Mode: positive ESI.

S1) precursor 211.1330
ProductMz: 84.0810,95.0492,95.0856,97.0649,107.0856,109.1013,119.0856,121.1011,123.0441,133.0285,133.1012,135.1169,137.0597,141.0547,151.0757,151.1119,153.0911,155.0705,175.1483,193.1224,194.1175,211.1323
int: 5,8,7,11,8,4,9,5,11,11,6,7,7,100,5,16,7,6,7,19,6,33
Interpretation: Fragments: 193.1224 C12H17O2+, 141.0547 C7H9O3+. The ion is C12H19O3+. Confidence 1.00. Retention 539 s.

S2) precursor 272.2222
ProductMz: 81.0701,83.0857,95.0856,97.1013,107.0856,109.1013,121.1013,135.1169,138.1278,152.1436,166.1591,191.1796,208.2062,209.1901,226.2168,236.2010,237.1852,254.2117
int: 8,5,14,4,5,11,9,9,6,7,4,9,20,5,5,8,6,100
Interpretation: Assigned ions: 254.2117 C15H28NO2+, 208.2062 C14H26N+, 191.1796 C14H23+, 135.1169 C10H15+, 109.1013 C8H13+, 95.0856 C7H11+. Ion C15H30NO3+, likely [M+H]+ of C15H29NO3; structure open. Confidence 0.98. Retention 533 s.
Structure candidates for C15H29NO3 [M+H]+, most likely first: 15-amino-15-oxopentadecanoic acid, NC(=O)CCCCCCCCCCCCCC(=O)O (in silico), p=0.16 | something else, p=0.84

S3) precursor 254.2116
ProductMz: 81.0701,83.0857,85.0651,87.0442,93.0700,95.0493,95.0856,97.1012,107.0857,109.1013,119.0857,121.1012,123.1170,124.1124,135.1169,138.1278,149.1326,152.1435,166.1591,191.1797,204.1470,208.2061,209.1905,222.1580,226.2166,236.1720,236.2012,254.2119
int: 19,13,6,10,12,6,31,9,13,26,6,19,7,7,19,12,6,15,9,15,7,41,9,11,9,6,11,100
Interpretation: Main product ions: 208.2061 C14H26N+, 109.1013 C8H13+, 95.0856 C7H11+, 81.0701 C6H9+. The ion is C15H28NO2+. Confidence 0.99. Retention 534 s.

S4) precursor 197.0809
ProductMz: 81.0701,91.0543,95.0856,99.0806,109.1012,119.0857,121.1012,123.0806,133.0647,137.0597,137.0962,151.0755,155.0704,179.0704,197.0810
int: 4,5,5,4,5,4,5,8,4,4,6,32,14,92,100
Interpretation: Neutral losses: H2O (water) to 179.0704. Tentative: Xanthoxylin (C10H12O4, [M+H]+), COc1cc(O)c(C(C)=O)c(OC)c1, or a close isomer. (Organic oxygen compounds > Organooxygen compounds). Retention 539 s.

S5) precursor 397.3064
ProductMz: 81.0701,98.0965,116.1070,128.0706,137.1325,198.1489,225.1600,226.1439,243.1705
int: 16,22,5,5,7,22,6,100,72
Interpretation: Fragment formulas: 243.1705 C12H23N2O3+, 226.1439 C12H20NO3+, 198.1489 C11H20NO2+, 137.1325 C10H17+, 98.0965 C6H12N+, 81.0701 C6H9+. Ion C22H41N2O4+, likely [M+H]+ of C22H40N2O4; structure open. Confidence 0.87. Retention 531 s.

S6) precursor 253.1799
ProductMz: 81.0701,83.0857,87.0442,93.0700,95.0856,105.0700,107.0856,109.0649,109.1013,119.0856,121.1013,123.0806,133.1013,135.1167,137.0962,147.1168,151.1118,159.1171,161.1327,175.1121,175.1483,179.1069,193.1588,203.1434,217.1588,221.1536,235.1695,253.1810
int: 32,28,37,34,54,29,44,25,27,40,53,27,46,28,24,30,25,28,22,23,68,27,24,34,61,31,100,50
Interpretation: Main product ions: 235.1695 C15H23O2+, 217.1588 C15H21O+, 175.1483 C13H19+, 95.0856 C7H11+. Ion C15H25O3+, likely [M+H]+ of C15H24O3; structure open. Confidence 0.92. Retention 530 s.
Structure candidates for C15H24O3 [M+H]+, most likely first: 7-methylidene-10-oxo-4-propan-2-ylundec-5-enoic acid, C=C(C=CC(CCC(=O)O)C(C)C)CCC(C)=O, p=0.20 | tricinonoic acid, C=C(C=CC(CCC(C)=O)C(C)C)CCC(=O)O, p=0.10 | something else, p=0.70

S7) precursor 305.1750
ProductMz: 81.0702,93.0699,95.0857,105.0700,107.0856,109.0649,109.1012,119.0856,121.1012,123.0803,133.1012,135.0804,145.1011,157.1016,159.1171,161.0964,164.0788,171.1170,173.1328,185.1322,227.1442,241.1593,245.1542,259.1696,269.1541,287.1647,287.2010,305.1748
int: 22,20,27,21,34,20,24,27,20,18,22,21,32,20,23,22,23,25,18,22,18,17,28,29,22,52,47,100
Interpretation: Fragments: 287.1647 C18H23O3+, 107.0856 C8H11+. The ion is C18H25O4+. Confidence 1.00. Retention 539 s.

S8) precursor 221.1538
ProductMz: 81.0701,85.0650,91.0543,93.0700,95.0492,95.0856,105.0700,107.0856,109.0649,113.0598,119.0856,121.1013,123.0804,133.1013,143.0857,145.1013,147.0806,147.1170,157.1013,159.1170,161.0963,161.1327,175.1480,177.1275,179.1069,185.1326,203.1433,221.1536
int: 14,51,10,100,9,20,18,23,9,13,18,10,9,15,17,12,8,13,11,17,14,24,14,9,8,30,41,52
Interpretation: The ion is C14H21O2+. Confidence 0.99. Retention 537 s.

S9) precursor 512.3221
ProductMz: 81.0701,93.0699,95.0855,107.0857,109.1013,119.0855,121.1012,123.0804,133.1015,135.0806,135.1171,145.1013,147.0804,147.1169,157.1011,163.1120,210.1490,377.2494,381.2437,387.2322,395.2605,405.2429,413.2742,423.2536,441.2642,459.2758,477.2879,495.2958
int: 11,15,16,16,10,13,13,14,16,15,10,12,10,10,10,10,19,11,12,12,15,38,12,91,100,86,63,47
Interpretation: Ion C27H46NO8+, likely [M+NH4]+ of C27H42O8; structure open. Confidence 0.99. Retention 539 s.

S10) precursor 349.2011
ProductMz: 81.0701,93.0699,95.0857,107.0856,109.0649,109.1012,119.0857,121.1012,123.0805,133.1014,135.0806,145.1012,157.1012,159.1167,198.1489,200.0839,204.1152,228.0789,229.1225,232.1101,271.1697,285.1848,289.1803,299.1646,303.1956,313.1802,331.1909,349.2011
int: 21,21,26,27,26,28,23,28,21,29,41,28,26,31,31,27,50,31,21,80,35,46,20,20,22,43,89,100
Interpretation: Assigned ions: 331.1909 C20H27O4+, 313.1802 C20H25O3+, 285.1848 C19H25O2+. The ion is C20H29O5+. Confidence 1.00. Retention 537 s.

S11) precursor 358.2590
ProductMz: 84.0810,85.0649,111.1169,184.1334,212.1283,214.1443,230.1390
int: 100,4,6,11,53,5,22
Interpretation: Peaks explained: 230.1390 C11H20NO4+, 214.1443 C11H20NO3+, 212.1283 C11H18NO3+, 184.1334 C10H18NO2+, 111.1169 C8H15+, 84.0810 C5H10N+. Ion formula probably C19H36NO5+. Confidence 0.72. Retention 535 s.

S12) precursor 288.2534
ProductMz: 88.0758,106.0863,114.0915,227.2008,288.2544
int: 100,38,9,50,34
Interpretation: Fragments: 227.2008 C14H27O2+, 106.0863 C4H12NO2+, 88.0758 C4H10NO+. Formula C16H33NO3, ion [M+H]+. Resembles Lauryl diethanolamide (CCCCCCCCCCCC(=O)N(CCO)CCO) but not peak for peak; possibly an isomer. Chain isomers are possible. (Lipids and lipid-like molecules / Fatty Acyls). Retention 535 s.

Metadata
Source given for the study: environmental samples
Mass spectrometer: Q Exactive
Study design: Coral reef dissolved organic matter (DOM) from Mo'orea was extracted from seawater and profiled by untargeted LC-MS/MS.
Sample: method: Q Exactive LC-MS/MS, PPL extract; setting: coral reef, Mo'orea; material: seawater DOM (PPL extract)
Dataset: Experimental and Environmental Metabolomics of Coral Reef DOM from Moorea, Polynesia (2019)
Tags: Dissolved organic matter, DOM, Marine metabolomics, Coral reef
